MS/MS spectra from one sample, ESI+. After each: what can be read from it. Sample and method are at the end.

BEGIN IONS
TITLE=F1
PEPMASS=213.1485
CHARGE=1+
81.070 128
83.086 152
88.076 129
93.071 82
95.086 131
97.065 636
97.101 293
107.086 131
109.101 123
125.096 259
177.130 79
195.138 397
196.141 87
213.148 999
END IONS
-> Ion formula C12H21O3+; adduct and structure open. Estimated probability 1.00. Retention 175 s.

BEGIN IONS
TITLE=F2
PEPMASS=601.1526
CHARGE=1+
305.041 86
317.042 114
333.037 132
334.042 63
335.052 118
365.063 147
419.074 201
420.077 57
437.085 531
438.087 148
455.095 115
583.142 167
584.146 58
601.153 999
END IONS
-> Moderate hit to isovitexin 2''-O-rhamnoside, OC1C(O)C(CO)OC(c2c(O)cc3oc(-c4ccc(O)cc4)cc(=O)c3c2O)C1OC1OC(C)C(O)C(O)C1O; C27H30O14 as [M+Na]+. The formula is firmer than the structure. (Phenylpropanoids and polyketides > Flavonoids). Retention 177 s.

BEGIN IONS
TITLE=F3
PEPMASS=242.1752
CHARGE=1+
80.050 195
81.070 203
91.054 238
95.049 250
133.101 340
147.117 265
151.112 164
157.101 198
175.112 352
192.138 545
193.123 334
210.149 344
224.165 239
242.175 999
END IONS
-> Likely formula C13H23NO3 ([M+H]+, ion C13H24NO3+). Estimated probability 0.75. Retention 178 s.

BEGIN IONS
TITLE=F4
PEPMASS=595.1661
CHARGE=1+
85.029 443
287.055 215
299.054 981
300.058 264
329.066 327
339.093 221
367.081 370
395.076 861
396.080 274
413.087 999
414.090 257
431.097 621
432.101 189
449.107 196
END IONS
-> Ion formula C27H31O15+; adduct and structure open. Estimated probability 1.00. Retention 180 s.

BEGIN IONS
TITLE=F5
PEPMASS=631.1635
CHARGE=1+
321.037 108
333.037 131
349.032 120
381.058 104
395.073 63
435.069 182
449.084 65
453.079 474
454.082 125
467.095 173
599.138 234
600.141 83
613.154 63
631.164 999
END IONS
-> Likely formula C28H32O15 ([M+Na]+, ion C28H32NaO15+). Estimated probability 0.99. Retention 180 s.

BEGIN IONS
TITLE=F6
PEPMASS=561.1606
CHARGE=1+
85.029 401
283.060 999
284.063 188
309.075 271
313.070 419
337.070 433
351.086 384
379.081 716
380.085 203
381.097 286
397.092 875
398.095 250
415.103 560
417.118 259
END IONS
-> cassiaoccidentalin A, CC1OC(c2c(O)cc3oc(-c4ccc(O)cc4)cc(=O)c3c2O)C(OC2OC(C)C(O)C(O)C2O)C(=O)C1O or a close isomer (C27H28O13, [M+H]+). Class: Flavonoids. Estimated probability 0.92. Retention 183 s.
Possible structures for C27H28O13 [M+H]+ (probability): cassiaoccidentalin A, CC1OC(c2c(O)cc3oc(-c4ccc(O)cc4)cc(=O)c3c2O)C(OC2OC(C)C(O)C(O)C2O)C(=O)C1O, p=0.17; CC1OC(c2c(O)cc(O)c3c(=O)cc(-c4ccc(O)cc4)oc23)C(OC2OC(C)C(O)C(O)C2O)C(=O)C1O, p=0.04; not listed, p=0.79

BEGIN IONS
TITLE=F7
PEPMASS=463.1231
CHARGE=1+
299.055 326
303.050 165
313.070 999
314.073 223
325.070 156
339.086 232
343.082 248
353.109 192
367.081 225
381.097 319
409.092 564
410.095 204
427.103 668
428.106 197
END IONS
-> Ion formula C22H23O11+; adduct and structure open. Estimated probability 1.00. Retention 185 s.

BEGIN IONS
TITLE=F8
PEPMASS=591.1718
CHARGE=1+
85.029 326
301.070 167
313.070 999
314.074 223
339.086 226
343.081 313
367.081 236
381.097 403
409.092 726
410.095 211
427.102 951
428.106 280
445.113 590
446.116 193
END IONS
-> Likely formula C28H30O14 ([M+H]+, ion C28H31O14+). Class: Flavonoids. Estimated probability 0.97. Retention 188 s.
Possible structures for C28H30O14 [M+H]+ (probability): COc1cc(-c2cc(=O)c3c(O)c(C4OC(C)C(O)C(=O)C4OC4OC(C)C(O)C(O)C4O)c(O)cc3o2)ccc1O (in silico), p=0.13; not listed, p=0.87

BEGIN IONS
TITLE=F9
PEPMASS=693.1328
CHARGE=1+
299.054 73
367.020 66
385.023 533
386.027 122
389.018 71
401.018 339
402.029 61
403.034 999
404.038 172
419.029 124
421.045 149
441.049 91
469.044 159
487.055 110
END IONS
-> Not annotated. Retention 191 s.

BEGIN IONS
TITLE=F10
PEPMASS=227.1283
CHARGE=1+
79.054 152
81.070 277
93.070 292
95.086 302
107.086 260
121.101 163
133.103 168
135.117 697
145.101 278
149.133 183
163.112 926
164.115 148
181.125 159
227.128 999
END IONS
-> Likely formula C12H18O4 ([M+H]+, ion C12H19O4+). Estimated probability 0.89. Retention 202 s.

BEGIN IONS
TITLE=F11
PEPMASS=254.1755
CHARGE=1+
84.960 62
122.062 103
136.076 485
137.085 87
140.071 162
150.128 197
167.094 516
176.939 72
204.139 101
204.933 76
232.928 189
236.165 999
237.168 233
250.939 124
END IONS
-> Likely formula C14H23NO3 ([M+H]+, ion C14H24NO3+). Estimated probability 0.95. Retention 204 s.

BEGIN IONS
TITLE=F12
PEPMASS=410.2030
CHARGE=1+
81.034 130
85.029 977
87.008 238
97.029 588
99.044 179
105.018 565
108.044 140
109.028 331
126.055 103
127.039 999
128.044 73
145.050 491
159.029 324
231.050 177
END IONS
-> Likely formula C17H28O10 ([M+NH4]+, ion C17H32NO10+). Estimated probability 0.91. Retention 205 s.
Possible structures for C17H28O10 [M+NH4]+ (probability): CCCCCCCC(=O)OC1OC(COC(=O)CC(=O)O)C(O)C(O)C1O (in silico), p=0.19; not listed, p=0.81

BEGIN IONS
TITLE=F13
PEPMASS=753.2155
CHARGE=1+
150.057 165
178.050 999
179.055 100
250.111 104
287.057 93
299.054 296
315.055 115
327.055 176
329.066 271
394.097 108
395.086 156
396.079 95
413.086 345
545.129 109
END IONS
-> Unknown. Retention 205 s.

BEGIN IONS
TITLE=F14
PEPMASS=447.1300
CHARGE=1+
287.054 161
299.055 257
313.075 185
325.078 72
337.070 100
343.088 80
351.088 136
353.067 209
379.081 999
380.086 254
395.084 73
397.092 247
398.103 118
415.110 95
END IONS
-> Likely formula C22H22O10 ([M+H]+, ion C22H23O10+). Estimated probability 0.92. Retention 209 s.

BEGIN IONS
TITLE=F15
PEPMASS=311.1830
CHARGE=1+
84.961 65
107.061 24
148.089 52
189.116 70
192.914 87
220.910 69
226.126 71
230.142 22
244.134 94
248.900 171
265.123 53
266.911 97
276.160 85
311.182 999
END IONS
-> Unknown. Retention 209 s.

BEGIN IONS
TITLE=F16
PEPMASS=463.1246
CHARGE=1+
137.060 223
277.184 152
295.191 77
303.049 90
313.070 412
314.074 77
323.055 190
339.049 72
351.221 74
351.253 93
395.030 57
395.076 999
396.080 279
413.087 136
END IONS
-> Unassigned. Retention 212 s.

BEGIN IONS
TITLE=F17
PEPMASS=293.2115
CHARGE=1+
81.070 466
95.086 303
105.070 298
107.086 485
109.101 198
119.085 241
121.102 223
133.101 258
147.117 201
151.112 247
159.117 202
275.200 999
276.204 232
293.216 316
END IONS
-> Ion formula C18H29O3+; adduct and structure open. Class: Fatty Acyls. Estimated probability 1.00. Retention 213 s.

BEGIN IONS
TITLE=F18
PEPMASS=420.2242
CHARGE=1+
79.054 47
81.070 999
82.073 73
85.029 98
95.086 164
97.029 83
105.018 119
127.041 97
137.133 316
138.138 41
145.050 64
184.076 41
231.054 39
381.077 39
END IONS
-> Likely formula C19H30O9 ([M+NH4]+, ion C19H34NO9+). Estimated probability 0.98. Retention 214 s.
Possible structures for C19H30O9 [M+NH4]+ (probability): C=CC(C)(CCC=C(C)C)OC1OC(COC(=O)CC(=O)O)C(O)C(O)C1O, p=0.44; CC(C)=CCCC(C)=CCOC1OC(COC(=O)CC(=O)O)C(O)C(O)C1O, p=0.33; not listed, p=0.23

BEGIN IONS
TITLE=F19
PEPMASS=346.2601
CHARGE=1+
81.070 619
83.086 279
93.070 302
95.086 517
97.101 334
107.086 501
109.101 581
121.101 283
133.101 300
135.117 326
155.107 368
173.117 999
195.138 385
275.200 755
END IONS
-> Likely formula C18H32O5 ([M+NH4]+, ion C18H36NO5+). Class: Fatty Acyls. Estimated probability 0.98. Retention 214 s.

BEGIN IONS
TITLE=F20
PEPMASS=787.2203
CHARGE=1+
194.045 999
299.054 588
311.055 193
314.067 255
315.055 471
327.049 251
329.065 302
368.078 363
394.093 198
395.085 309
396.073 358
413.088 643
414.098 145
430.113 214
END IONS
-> Unknown. Retention 216 s.

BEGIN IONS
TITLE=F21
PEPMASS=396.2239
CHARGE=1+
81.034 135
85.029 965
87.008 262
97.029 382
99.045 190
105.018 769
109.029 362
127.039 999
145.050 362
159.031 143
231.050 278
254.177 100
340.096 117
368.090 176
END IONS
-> Likely formula C17H30O9 ([M+NH4]+, ion C17H34NO9+). Class: Fatty Acyls. Estimated probability 0.99. Retention 218 s.
Possible structures for C17H30O9 [M+NH4]+ (probability): CCCCCCCCOC1OC(COC(=O)CC(=O)O)C(O)C(O)C1O (in silico), p=0.17; not listed, p=0.83

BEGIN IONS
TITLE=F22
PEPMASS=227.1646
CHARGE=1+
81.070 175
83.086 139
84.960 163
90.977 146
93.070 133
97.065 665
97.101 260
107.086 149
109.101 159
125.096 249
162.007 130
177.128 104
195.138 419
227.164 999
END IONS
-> Ion formula C13H23O3+; adduct and structure open. Class: Fatty Acyls. Estimated probability 1.00. Retention 218 s.

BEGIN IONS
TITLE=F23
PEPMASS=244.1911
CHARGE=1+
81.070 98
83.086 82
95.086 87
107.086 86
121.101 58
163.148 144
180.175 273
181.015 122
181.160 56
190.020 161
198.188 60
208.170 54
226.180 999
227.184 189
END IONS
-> Formula C13H25NO3, ion [M+H]+. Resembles N-Undecanoylglycine (C(C)CCCCCCCCC(=O)NCC(=O)O) but not peak for peak; possibly an isomer. Chain isomers are possible. Compound class: Organic acids and derivatives > Carboxylic acids and derivatives. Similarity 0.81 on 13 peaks. Retention 223 s.

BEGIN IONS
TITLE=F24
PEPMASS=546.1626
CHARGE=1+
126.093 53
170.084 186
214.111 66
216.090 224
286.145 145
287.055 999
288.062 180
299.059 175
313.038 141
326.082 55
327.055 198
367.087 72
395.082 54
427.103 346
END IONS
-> Unassigned. Retention 223 s.

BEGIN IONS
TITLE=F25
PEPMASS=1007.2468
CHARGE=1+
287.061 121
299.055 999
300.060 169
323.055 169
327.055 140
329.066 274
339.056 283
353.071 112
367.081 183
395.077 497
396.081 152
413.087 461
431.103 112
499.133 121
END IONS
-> Not annotated. Retention 224 s.

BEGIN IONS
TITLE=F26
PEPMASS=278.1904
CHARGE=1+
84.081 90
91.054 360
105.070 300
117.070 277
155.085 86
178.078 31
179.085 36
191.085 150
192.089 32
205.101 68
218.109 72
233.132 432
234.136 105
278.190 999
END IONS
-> C20H23N, seen as [M+H]+. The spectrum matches Amitriptyline, c1cccc2c1CCc1ccccc1C2=CCCN(C)C (MSI level 2). (Benzenoids / Dibenzocycloheptenes). Retention 226 s.

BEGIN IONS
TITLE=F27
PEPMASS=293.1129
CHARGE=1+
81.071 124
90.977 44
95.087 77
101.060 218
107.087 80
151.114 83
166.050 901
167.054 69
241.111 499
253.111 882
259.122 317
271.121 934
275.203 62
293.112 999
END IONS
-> No annotation. Retention 227 s.

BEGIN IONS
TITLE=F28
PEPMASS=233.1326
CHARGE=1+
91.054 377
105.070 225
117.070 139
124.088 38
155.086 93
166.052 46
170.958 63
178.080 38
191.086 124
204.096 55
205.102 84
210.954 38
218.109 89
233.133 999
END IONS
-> Ion formula C18H17+; adduct and structure open. Estimated probability 1.00. Retention 228 s.
Possible structures (probability): C=CC=C1c2ccccc2CCc2ccccc21 as [M+H]+, p=0.11; OCCC=C1c2ccccc2CCc2ccccc21 as [M+H-H2O]+, p=0.03; not listed, p=0.86

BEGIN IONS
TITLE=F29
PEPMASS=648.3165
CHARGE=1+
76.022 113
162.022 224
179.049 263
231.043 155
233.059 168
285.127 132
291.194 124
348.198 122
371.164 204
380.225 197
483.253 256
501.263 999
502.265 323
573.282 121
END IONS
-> Unknown. Retention 233 s.

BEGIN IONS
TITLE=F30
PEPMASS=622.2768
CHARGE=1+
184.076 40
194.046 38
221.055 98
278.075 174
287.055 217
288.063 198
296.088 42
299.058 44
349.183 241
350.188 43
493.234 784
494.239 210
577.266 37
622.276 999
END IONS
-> No confident match or formula. Retention 234 s.

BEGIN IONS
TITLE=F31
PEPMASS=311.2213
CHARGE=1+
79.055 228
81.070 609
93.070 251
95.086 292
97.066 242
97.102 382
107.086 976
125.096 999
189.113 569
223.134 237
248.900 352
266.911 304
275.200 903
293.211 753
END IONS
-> Ion formula C18H31O4+; adduct and structure open. Class: Fatty Acyls. Estimated probability 1.00. Retention 234 s.

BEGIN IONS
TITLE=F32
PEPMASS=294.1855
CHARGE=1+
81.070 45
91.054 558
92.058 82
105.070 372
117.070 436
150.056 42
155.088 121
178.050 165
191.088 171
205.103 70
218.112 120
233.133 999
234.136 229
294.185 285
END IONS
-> Ion formula C20H24NO+; adduct and structure open. Class: Dibenzocycloheptenes. Estimated probability 1.00. Retention 234 s.

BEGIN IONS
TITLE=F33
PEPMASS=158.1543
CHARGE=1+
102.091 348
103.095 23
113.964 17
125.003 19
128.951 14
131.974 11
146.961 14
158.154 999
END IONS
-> Likely formula C9H19NO ([M+H]+, ion C9H20NO+). Estimated probability 0.97. Retention 239 s.

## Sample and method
Organism: Zea mays
Acquired on: Q-Exactive
Preparation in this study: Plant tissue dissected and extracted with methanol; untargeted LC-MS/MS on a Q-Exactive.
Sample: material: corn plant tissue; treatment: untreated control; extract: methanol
Data set: Corn-Bacillus Interaction V
Tags: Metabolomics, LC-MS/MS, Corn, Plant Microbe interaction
